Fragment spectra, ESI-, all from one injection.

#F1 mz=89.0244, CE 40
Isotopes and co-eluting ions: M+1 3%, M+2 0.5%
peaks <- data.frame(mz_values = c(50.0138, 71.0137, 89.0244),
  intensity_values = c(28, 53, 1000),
  ion = c(NA, "C3H3O2- (loss of H2O)", "C3H5O3- (precursor)"))
Annotation: Likely formula C3H6O3 ([M-H]-, ion C3H5O3-). Estimated probability 0.91. Retention 121 s.
Candidates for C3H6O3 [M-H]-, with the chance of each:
Dihydroxyacetone, O=C(CO)CO (0.14)
Lactic acid, CC(O)C(=O)O (0.10)
something else (0.76)

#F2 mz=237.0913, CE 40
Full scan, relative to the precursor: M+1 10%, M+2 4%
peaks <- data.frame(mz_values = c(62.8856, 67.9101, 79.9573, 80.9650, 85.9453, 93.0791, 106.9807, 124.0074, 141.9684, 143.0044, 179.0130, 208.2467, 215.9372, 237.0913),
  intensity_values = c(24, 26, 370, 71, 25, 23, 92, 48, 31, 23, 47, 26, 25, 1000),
  ion = c(NA, NA, NA, "HO3S-", NA, NA, "C2H3O3S-", "C2H6NO3S-", NA, NA, "C4H7N2O4S- (loss of C4H10)", NA, NA, "C8H17N2O4S- (precursor)"))
Annotation: Likely formula C8H18N2O4S ([M-H]-, ion C8H17N2O4S-). Likely class: Carboxylic acids and derivatives. Estimated probability 0.95. Retention 130 s.

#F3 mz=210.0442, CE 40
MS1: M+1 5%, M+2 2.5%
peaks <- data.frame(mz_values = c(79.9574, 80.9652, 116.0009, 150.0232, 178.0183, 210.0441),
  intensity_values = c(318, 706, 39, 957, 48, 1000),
  ion = c(NA, "HO3S-", NA, "C4H8NO3S- (loss of C2H4O2)", "C5H8NO4S- (loss of CH4O)", "C6H12NO5S- (precursor)"))
Annotation: Composition C6H12NO5S-; not identified further. Likely class: Carboxylic acids and derivatives. Estimated probability 1.00. Retention 71 s.

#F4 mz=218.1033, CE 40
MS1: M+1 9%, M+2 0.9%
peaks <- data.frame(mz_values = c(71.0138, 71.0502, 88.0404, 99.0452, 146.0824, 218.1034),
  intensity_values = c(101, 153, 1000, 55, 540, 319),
  ion = c("C3H3O2-", "C4H7O- from *C(C)(C)CO", "C3H6NO2-", "C5H7O2-", "C6H12NO3- from *NC(=O)C(O)C(C)(C)CO", "C9H16NO5- (precursor)"))
Annotation: Putatively pantothenic acid (C9H17NO5, [M-H]-): CC(C)(CO)C(O)C(=O)NCCC(=O)O. Belongs to Organooxygen compounds. Retention 73 s.

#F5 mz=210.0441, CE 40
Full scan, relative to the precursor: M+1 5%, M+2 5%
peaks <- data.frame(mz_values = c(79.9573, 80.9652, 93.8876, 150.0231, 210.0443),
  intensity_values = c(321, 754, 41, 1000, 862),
  ion = c(NA, "HO3S-", NA, "C4H8NO3S- (loss of C2H4O2)", "C6H12NO5S- (precursor)"))
Annotation: Composition C6H12NO5S-; not identified further. Likely class: Carboxylic acids and derivatives. Estimated probability 1.00. Retention 75 s.

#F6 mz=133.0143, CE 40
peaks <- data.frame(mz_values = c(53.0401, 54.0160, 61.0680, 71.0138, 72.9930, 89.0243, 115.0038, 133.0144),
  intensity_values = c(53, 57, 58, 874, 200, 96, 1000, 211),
  ion = c(NA, NA, NA, "C3H3O2- (loss of CH2O3)", "C2HO3- (loss of C2H4O2)", "C3H5O3- (loss of CO2)", "C4H3O4- (loss of H2O)", "C4H5O5- (precursor)"))
Annotation: Composition C4H5O5-; not identified further. Likely class: Hydroxy acids and derivatives. Estimated probability 1.00. Retention 73 s.

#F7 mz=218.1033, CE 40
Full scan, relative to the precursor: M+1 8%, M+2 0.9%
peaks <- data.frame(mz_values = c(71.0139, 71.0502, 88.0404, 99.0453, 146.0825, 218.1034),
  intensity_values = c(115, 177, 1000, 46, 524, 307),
  ion = c("C3H3O2-", "C4H7O- from *C(C)(C)CO", "C3H6NO2-", "C5H7O2-", "C6H12NO3- from *NC(=O)C(O)C(C)(C)CO", "C9H16NO5- (precursor)"))
Annotation: [M-H]-, C9H17NO5, CC(C)(CO)C(O)C(=O)NCCC(=O)O, pantothenic acid [level 2]. Belongs to Organic oxygen compounds > Organooxygen compounds. Retention 62 s.

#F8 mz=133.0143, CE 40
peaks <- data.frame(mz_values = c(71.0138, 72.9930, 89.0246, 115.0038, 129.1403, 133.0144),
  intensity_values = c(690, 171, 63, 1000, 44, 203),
  ion = c("C3H3O2- (loss of CH2O3)", "C2HO3- (loss of C2H4O2)", "C3H5O3- (loss of CO2)", "C4H3O4- (loss of H2O)", NA, "C4H5O5- (precursor)"))
Annotation: Composition C4H5O5-; not identified further. Likely class: Hydroxy acids and derivatives. Estimated probability 1.00. Retention 70 s.

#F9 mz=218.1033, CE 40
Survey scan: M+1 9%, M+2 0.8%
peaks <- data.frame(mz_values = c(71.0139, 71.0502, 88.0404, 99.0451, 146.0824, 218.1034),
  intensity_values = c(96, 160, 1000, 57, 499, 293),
  ion = c("C3H3O2-", "C4H7O- from *C(C)(C)CO", "C3H6NO2-", "C5H7O2-", "C6H12NO3- from *NC(=O)C(O)C(C)(C)CO", "C9H16NO5- (precursor)"))
Annotation: C9H17NO5, seen as [M-H]-. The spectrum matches pantothenic acid, CC(C)(CO)C(O)C(=O)NCCC(=O)O (MSI level 2). Class: Organooxygen compounds. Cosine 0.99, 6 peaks. Retention 76 s.

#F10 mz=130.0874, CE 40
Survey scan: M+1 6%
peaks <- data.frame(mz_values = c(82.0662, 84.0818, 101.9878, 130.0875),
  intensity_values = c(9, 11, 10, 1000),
  ion = c("C5H8N- (loss of CH4O2)", "C5H10N- (loss of CH2O2)", NA, "C6H12NO2- (precursor)"))
Annotation: Composition C6H12NO2-; not identified further. Estimated probability 1.00. Retention 74 s.

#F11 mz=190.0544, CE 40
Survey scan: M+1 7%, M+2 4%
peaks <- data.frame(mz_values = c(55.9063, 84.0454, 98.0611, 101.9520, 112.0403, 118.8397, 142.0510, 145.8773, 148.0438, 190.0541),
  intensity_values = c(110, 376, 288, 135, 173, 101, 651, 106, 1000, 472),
  ion = c(NA, "C4H6NO-", "C5H8NO- (loss of C2H4O2S)", NA, "C5H6NO2- (loss of C2H6OS)", NA, "C6H8NO3- (loss of CH4S)", NA, "C5H10NO2S- (loss of C2H2O)", "C7H12NO3S- (precursor)"))
Annotation: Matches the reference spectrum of N-acetyl-dl-methionine. Formula C7H13NO3S, ion [M-H]-, structure CSCCC(N=C(C)O)C(=O)O. (Organic acids and derivatives > Carboxylic acids and derivatives). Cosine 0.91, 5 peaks. Retention 114 s.

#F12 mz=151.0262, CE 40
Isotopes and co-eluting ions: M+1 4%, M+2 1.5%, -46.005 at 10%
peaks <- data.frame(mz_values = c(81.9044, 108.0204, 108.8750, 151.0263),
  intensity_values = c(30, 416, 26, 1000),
  ion = c(NA, "C4H2N3O- (loss of HNCO)", NA, "C5H3N4O2- (precursor)"))
Annotation: Composition C5H3N4O2-; not identified further. Estimated probability 1.00. Retention 76 s.

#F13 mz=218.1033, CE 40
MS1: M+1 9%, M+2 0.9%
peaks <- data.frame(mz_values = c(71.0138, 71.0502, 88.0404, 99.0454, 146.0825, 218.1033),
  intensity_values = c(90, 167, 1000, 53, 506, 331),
  ion = c("C3H3O2-", "C4H7O- from *C(C)(C)CO", "C3H6NO2-", "C5H7O2-", "C6H12NO3- from *NC(=O)C(O)C(C)(C)CO", "C9H16NO5- (precursor)"))
Annotation: [M-H]- of pantothenic acid (C9H17NO5); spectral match. CC(C)(CO)C(O)C(=O)NCCC(=O)O. Belongs to Organic oxygen compounds / Organooxygen compounds. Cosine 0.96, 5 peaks. Retention 80 s.

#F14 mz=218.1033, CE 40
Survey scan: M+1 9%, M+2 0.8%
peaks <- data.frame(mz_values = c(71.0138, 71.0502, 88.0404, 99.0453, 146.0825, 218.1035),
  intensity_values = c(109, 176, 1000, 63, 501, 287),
  ion = c("C3H3O2-", "C4H7O- from *C(C)(C)CO", "C3H6NO2-", "C5H7O2-", "C6H12NO3- from *NC(=O)C(O)C(C)(C)CO", "C9H16NO5- (precursor)"))
Annotation: Neutral formula C9H17NO5 ([M-H]-); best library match pantothenic acid, SMILES CC(C)(CO)C(O)C(=O)NCCC(=O)O. (Organooxygen compounds). Retention 66 s.

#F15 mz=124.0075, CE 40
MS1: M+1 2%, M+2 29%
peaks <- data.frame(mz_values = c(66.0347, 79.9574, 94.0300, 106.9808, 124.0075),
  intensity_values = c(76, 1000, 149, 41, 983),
  ion = c(NA, NA, NA, "C2H3O3S- (loss of NH3)", "C2H6NO3S- (precursor)"))
Annotation: [M-H]- of C2H7NO3S: Taurine, NCCS(=O)(=O)O. Likely class: Organic sulfonic acids and derivatives. Estimated probability 0.95. Retention 68 s.
Candidates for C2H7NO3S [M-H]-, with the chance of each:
Taurine, NCCS(=O)(=O)O (0.95)
something else (0.05)

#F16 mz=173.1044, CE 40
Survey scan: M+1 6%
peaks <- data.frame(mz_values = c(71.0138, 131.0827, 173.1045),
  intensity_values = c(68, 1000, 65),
  ion = c("C3H3O2-", "C5H11N2O2- (loss of CH2N2)", "C6H13N4O2- (precursor)"))
Annotation: [M-H]- of C6H14N4O2: Arginine, NC(N)=NCCCC(N)C(=O)O. Likely class: Carboxylic acids and derivatives. Estimated probability 0.91. Retention 63 s.
Candidates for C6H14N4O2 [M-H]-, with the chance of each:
Arginine, NC(N)=NCCCC(N)C(=O)O (0.91)
something else (0.09)

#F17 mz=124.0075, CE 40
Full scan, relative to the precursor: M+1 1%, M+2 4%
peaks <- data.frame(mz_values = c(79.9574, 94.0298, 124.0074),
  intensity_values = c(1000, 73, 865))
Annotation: [M-H]- of C2H7NO3S: Taurine, NCCS(=O)(=O)O. Likely class: Organic sulfonic acids and derivatives. Estimated probability 0.96. Retention 64 s.
Candidates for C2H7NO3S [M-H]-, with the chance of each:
Taurine, NCCS(=O)(=O)O (0.96)
something else (0.04)

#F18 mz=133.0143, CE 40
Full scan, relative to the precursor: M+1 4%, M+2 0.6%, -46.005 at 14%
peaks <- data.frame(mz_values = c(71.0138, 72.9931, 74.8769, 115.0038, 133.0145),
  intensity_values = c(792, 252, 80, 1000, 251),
  ion = c("C3H3O2- (loss of CH2O3)", "C2HO3- (loss of C2H4O2)", NA, "C4H3O4- (loss of H2O)", "C4H5O5- (precursor)"))
Annotation: Composition C4H5O5-; not identified further. Likely class: Hydroxy acids and derivatives. Estimated probability 1.00. Retention 77 s.

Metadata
Organism or sample type: Mus musculus
MS platform: Thermo Q Exactive HF hybrid Orbitrap
Sample metadata: material: brown adipose tissue; treatment: cold exposure 4 C; method: negative mode, BEH C18; time: 2 days; genotype: wild type
Study: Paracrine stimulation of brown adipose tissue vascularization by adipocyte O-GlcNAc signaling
